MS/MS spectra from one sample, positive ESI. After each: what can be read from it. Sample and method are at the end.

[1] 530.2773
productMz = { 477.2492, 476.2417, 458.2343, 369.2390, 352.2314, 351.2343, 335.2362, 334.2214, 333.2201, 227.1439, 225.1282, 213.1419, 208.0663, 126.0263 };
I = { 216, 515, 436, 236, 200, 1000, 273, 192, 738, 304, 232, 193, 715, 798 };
label = ["C23H41O8S+", "C23H40O8S+•", "C26H36NO4S+", "", "", "", "C24H31O+", "", "C24H29O+", "C16H19O+", "C16H17O+", "", "", ""]
Annotation: C26H44NO8S+; most likely C26H43NO8S as [M+H]+. No structure assigned. Estimated probability 0.93. Retention 3.9 min.
Candidates for C26H43NO8S [M+H]+, with the chance of each: CC(C=CC(=O)NCCS(=O)(=O)O)C1CCC2C3C(O)C(O)C4CC(O)CCC4(C)C3CC(O)C12C (10%); not listed (90%)

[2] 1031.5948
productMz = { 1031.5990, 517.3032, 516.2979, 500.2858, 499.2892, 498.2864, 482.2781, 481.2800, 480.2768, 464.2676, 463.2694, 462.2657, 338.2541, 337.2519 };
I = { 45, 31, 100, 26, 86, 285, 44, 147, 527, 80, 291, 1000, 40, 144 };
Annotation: Composition C52H91N2O14S2+; not identified further. Estimated probability 1.00. Retention 4.3 min.
Candidates for C26H45NO7S [2M+H]+, with the chance of each: Taurocholic acid, CC(CCC(=O)NCCS(=O)(=O)O)C1CCC2C3C(O)CC4CC(O)CCC4(C)C3CC(O)C12C (30%); CC1CC(O)CC2CC(O)C3C(CC(O)C4(C)C(C(C)CCC(=O)NCCS(=O)(=O)O)CCC34)C12 (3%); not listed (67%)

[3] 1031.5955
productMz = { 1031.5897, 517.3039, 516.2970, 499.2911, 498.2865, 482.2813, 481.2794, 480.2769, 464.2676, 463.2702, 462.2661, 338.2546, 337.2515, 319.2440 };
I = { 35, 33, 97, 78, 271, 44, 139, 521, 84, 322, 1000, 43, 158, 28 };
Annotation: Composition C52H91N2O14S2+; not identified further. Estimated probability 1.00. Retention 4.3 min.
Candidates for C26H45NO7S [2M+H]+, with the chance of each: Taurocholic acid, CC(CCC(=O)NCCS(=O)(=O)O)C1CCC2C3C(O)CC4CC(O)CCC4(C)C3CC(O)C12C (30%); CC1CC(O)CC2CC(O)C3C(CC(O)C4(C)C(C(C)CCC(=O)NCCS(=O)(=O)O)CCC34)C12 (3%); not listed (67%)

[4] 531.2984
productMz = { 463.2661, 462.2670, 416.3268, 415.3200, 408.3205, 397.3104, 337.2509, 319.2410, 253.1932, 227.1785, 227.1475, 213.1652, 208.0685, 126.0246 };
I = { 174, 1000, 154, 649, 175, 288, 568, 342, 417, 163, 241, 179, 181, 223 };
label = ["C26H39O7+", "", "", "", "", "", "C24H33O+", "C24H31+", "", "C17H23+", "C13H23OS+", "C16H21+", "", ""]
Annotation: Composition C27H47O8S+; not identified further. Estimated probability 0.95. Retention 4.4 min.
Candidates for C27H48O9S [M+H-H2O]+, with the chance of each: 5beta-scymnol sulfate, CC(CCC(O)C(CO)COS(=O)(=O)O)C1CCC2C3C(O)CC4CC(O)CCC4(C)C3CC(O)C12C (11%); not listed (89%)

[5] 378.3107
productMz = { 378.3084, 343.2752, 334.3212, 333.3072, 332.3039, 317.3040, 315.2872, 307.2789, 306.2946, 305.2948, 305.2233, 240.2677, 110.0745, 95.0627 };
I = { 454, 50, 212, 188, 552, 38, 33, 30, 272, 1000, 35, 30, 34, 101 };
label = ["C22H40N3O2+ (precursor)", "C22H35N2O+", "C21H40N3+", "", "C21H38N3+", "", "", "", "", "C20H37N2+", "", "", "", ""]
Annotation: C22H40N3O2+; most likely C22H39N3O2 as [M+H]+. No structure assigned. Estimated probability 0.94. Retention 5.0 min.
Candidates for C22H39N3O2 [M+H]+, with the chance of each: CCCCCCCCCCCCCCCC1NC(C(=O)O)Cc2[nH]cnc21 (in silico) (19%); not listed (81%)

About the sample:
Source given for the study: animalia
Instrument: maXis
Preparation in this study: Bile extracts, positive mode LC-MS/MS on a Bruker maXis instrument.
Material: bile
Method: positive mode LC-MS/MS, maXis
Data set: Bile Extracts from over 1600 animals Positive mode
